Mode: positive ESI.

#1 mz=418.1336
peaks = [(102.0554, 15, "C4H8NO2+"), (120.0659, 39, "C4H10NO3+"), (167.0335, 2), (179.0340, 17, "C9H7O4+"), (281.0666, 6, "C13H13O7+"), (298.0926, 11, "C13H16NO7+"), (299.0762, 100, "C13H15O8+"), (350.8183, 2), (376.7983, 5), (400.1226, 2)]
ID: Likely formula C17H23NO11 ([M+H]+, ion C17H24NO11+). RT 0.7 min.

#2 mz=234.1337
peaks = [(89.0603, 3), (101.0601, 3), (107.9602, 9), (111.0445, 20, "C6H7O2+"), (129.0551, 4, "C6H9O3+"), (151.9498, 11), (155.0704, 31, "C8H11O3+ (C2H9NO2 lost)"), (173.0810, 45, "C8H13O4+ (C2H7NO lost)"), (199.0964, 6, "C10H15O4+ (H2O + NH3 lost)"), (217.1072, 100, "C10H17O5+ (NH3 lost)")]
ID: The ion is C10H20NO5+. RT 2.9 min.

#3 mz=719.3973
peaks = [(86.0970, 24, "C5H12N+"), (169.1337, 100, "C9H17N2O+"), (183.1491, 4, "C10H19N2O+"), (197.1286, 66, "C10H17N2O2+"), (201.1238, 41, "C9H17N2O3+"), (229.1179, 20, "C10H17N2O4+"), (281.1484, 6), (342.2038, 7, "C16H28N3O5+"), (378.2027, 83, "C19H28N3O5+"), (491.2881, 4)]
ID: Likely formula C35H54N6O10 ([M+H]+, ion C35H55N6O10+). Class: Polypeptides. RT 4.7 min.

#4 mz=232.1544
peaks = [(83.0497, 6, "C5H7O+"), (101.0602, 28, "C5H9O2+"), (105.9634, 73), (111.0444, 51, "C6H7O2+"), (129.0548, 40, "C6H9O3+"), (147.0652, 17, "C6H11O4+ (C5H11N lost)"), (149.9529, 86), (167.9634, 17), (197.1172, 6, "C11H17O3+ (H2O + NH3 lost)"), (215.1280, 100, "C11H19O4+ (NH3 lost)")]
ID: Likely formula C11H18O4 ([M+NH4]+, ion C11H22NO4+). RT 5.8 min.
Ranked candidates for C11H18O4 [M+NH4]+: 3,3-dimethyl-1,5-dioxacycloundecane-6,11-dione, CC1(C)COC(=O)CCCCC(=O)OC1 24% | 1,7-dioxacyclotridecane-8,13-dione, O=C1CCCCC(=O)OCCCCCO1 13% | C=CCCCOC(=O)CCCCC(=O)O (in silico) 5% | something else 58%

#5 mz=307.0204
peaks = [(86.9905, 4, "C3H3OS+"), (100.9514, 1), (105.0009, 3, "C3H5O2S+"), (141.9781, 3, "C5H4NS2+"), (203.0274, 25, "C10H7N2OS+"), (219.9886, 63, "C10H6NOS2+ (C3H5NO2 lost)"), (229.0430, 5, "C12H9N2OS+ (CH2O2S lost)"), (261.0151, 40, "C12H9N2OS2+ (CH2O2 lost)"), (263.0307, 3, "C12H11N2OS2+ (CO2 lost)"), (307.0206, 100, "C13H11N2O3S2+ precursor")]
ID: The ion is C13H11N2O3S2+. Class: Carboxylic acids and derivatives. RT 6.7 min.

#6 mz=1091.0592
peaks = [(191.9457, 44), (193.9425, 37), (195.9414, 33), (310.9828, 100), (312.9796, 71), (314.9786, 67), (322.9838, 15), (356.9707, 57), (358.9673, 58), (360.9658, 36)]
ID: Unknown. RT 6.8 min.

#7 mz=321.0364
peaks = [(86.9905, 9, "C3H3OS+"), (119.0165, 7, "C4H7O2S+"), (141.9776, 2, "C5H4NS2+"), (203.0275, 35, "C10H7N2OS+"), (254.8826, 3), (261.0151, 44, "C12H9N2OS2+ (C2H4O2 lost)"), (279.8783, 2), (280.8612, 5), (298.8725, 5), (321.0363, 100, "C14H13N2O3S2+ precursor")]
ID: Likely formula C14H12N2O3S2 ([M+H]+, ion C14H13N2O3S2+). Class: Carboxylic acids and derivatives. RT 8.2 min.
Ranked candidates for C14H12N2O3S2 [M+H]+: COC(=O)C1CSC(c2csc(-c3ccccc3O)n2)=N1 51% | COC(=O)C1CSC(C=Cc2nc3ccc(O)cc3s2)=N1 5% | something else 44%

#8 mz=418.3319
peaks = [(81.0706, 5, "C6H9+"), (83.0862, 6, "C6H11+"), (91.0548, 100, "C7H7+"), (97.1017, 6, "C7H13+"), (135.1168, 6, "C10H15+"), (247.2420, 12, "C18H31+"), (265.2526, 12, "C18H33O+"), (282.2793, 95, "C18H36NO+"), (310.2727, 5), (372.3263, 9, "C25H42NO+ (CH2O2 lost)")]
ID: The ion is C26H44NO3+. RT 11.2 min.

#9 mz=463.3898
peaks = [(91.0548, 27, "C7H7+"), (97.1020, 6, "C7H13+"), (191.1815, 3), (247.2433, 8, "C18H31+"), (265.2528, 11, "C18H33O+"), (282.2793, 100, "C18H36NO+"), (310.2733, 25, "C19H36NO2+"), (311.1761, 3), (372.3283, 7, "C25H42NO+ (C3H9NO2 lost)"), (373.9407, 3)]
ID: C28H51N2O3+ fits the precursor and fragments; [M+H]+ of C28H50N2O3. Structure not assigned. RT 11.2 min.

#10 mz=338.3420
peaks = [(81.0706, 27, "C6H9+"), (83.0862, 39, "C6H11+"), (95.0860, 23, "C7H11+"), (97.1017, 39, "C7H13+"), (109.1014, 17, "C8H13+"), (111.1174, 21, "C8H15+"), (298.8728, 17), (303.3053, 32, "C22H39+ (H2O + NH3 lost)"), (321.3161, 37, "C22H41O+ (NH3 lost)"), (338.3420, 100, "C22H44NO+ precursor")]
ID: [M+H]+ of FA 22:1 amide, C22H43NO. RT 11.7 min.

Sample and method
Source: Escherichia coli
MS platform: Q Exactive
Preparation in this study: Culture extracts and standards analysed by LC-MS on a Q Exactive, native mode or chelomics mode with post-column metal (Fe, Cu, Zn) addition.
Study design: Benchmarking of a chelomics approach (post-column metal infusion to detect metal-binding compounds) against native metabolomics. Tested on E. coli Nissle culture extracts with domoic acid and on purified siderophore and domoic acid standards.
Sample metadata: material: culture extract; strain: Nissle; treatment: domoic acid; method: native metabolomics
Title: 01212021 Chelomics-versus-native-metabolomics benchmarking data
Keywords: siderophore, benchmarking, metal-binding, domoic acid
Accession: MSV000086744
